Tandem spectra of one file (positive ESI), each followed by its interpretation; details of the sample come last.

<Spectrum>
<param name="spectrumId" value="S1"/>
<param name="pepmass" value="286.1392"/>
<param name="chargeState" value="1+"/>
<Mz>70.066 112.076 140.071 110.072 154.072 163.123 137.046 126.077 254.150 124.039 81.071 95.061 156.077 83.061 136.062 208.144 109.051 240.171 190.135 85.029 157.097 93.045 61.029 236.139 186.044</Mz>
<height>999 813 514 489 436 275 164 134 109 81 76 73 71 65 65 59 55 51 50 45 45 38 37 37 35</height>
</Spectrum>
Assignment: C12H20N3O5+; most likely C12H19N3O5 as [M+H]+. No structure assigned. Collision energy 27.5.

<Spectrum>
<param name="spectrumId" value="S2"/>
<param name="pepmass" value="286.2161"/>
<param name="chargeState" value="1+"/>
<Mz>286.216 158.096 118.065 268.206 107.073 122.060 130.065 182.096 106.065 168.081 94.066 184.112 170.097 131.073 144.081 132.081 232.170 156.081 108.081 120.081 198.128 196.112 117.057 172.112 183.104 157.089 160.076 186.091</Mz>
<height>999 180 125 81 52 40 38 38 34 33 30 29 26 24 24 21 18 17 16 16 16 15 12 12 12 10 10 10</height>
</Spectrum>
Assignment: Composition C19H28NO+; not identified further. Collision energy 27.5.

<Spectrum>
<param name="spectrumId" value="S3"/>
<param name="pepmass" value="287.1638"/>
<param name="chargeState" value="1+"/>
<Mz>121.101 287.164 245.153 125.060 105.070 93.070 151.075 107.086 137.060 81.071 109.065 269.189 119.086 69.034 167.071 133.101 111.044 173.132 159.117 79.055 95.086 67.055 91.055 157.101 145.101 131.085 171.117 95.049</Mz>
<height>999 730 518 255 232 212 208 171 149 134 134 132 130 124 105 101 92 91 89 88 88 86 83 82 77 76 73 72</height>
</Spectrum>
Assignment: Composition C18H23O3+; not identified further. Collision energy 27.5.

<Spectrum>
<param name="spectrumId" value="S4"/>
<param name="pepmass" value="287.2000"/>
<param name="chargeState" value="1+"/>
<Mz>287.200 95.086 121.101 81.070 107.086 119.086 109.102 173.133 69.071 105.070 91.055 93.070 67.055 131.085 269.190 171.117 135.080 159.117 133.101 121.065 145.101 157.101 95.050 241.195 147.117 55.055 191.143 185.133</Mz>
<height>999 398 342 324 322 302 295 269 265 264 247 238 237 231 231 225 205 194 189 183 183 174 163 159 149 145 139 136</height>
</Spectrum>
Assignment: Composition C19H27O2+; not identified further. Collision energy 27.5.

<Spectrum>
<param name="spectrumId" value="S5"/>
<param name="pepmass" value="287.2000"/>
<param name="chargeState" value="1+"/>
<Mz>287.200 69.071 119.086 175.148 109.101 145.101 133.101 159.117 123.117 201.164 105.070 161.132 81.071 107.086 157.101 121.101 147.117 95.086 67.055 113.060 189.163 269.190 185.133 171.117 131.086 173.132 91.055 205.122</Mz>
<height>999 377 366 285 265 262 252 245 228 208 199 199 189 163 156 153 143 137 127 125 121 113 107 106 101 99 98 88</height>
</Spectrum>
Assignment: Composition C19H27O2+; not identified further. Collision energy 27.5.

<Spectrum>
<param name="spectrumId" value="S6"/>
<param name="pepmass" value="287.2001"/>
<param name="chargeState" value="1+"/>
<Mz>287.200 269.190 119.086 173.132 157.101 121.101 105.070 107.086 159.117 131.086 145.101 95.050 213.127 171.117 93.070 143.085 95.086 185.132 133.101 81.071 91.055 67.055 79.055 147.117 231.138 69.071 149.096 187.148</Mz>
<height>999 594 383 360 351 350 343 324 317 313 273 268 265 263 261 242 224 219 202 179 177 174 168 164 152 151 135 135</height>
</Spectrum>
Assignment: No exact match. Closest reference: Androsterone, CC12CCC3C(CCC4CC(O)CCC43C)C1CCC2=O ([M+H-H2O]+ 273.2213), shifted by +13.9793 (+O -H2). (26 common, 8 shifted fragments) Ion formula C19H27O2+. Most simply CH2 oxidized to a carbonyl, position undetermined. Treat the relationship as a lead only. Collision energy 27.5.

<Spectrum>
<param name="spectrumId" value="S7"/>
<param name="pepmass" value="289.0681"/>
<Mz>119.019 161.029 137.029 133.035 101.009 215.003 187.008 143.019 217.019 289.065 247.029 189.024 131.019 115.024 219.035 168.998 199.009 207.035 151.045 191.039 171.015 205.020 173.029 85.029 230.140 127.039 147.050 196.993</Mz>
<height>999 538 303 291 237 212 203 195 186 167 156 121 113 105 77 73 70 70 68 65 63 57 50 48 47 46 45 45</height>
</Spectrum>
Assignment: No confident match or formula. Collision energy 27.5.

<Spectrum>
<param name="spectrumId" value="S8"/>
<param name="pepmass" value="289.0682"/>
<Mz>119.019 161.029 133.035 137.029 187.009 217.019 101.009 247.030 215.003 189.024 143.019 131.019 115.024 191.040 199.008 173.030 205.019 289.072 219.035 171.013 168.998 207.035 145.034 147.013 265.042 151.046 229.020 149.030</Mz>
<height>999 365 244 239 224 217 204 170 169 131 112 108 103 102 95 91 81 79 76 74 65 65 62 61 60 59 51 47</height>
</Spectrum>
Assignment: Unknown. Collision energy 27.5.

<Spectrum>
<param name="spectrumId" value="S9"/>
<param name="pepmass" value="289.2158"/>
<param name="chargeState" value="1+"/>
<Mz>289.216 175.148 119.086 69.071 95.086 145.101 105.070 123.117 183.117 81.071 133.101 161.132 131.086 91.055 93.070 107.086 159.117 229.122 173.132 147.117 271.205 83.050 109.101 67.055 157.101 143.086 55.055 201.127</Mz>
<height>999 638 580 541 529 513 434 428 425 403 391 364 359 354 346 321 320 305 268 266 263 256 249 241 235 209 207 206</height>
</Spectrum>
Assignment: Composition C19H29O2+; not identified further. Collision energy 27.5.
Ranked candidates for C19H28O2 [M+H]+: CC(C=CC1=C(C)CCCC1(C)C)=CC=CC(C)C(=O)O (9%); CC(C=O)=CC=CC1C(C)C=CC2CC(C)C(O)C(C)C21 (3%); not listed (88%)

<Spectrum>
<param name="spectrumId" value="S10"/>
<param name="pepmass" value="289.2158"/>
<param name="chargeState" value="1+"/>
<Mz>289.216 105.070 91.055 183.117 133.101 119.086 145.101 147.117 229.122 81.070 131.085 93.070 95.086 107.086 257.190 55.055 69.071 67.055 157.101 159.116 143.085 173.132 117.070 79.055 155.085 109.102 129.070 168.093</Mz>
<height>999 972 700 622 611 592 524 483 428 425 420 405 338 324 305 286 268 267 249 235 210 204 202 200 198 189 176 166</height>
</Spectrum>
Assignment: Composition C19H29O2+; not identified further. Collision energy 27.5.

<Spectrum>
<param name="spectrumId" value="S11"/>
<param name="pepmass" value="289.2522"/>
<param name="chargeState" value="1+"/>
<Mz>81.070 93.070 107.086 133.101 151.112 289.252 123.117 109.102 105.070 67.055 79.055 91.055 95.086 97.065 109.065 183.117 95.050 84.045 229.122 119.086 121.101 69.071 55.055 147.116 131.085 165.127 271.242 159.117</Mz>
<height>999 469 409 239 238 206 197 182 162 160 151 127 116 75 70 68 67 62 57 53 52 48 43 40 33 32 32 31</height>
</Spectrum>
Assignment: Composition C20H33O+; not identified further. Collision energy 27.5.

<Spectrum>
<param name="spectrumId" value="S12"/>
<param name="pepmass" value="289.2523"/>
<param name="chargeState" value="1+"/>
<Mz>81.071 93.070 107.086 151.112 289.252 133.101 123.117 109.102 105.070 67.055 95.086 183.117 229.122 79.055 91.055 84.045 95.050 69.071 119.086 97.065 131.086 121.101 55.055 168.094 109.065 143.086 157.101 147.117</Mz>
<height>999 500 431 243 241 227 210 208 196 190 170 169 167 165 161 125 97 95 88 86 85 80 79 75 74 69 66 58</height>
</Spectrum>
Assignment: Composition C20H33O+; not identified further. Likely class: Prenol lipids. Collision energy 27.5.

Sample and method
Organism listed for the study: Oenanthe javanica
Acquired on: Q Exactive
Project: Reference metabolome of Oenanthe javanica, several tissues, redundant spectra removed
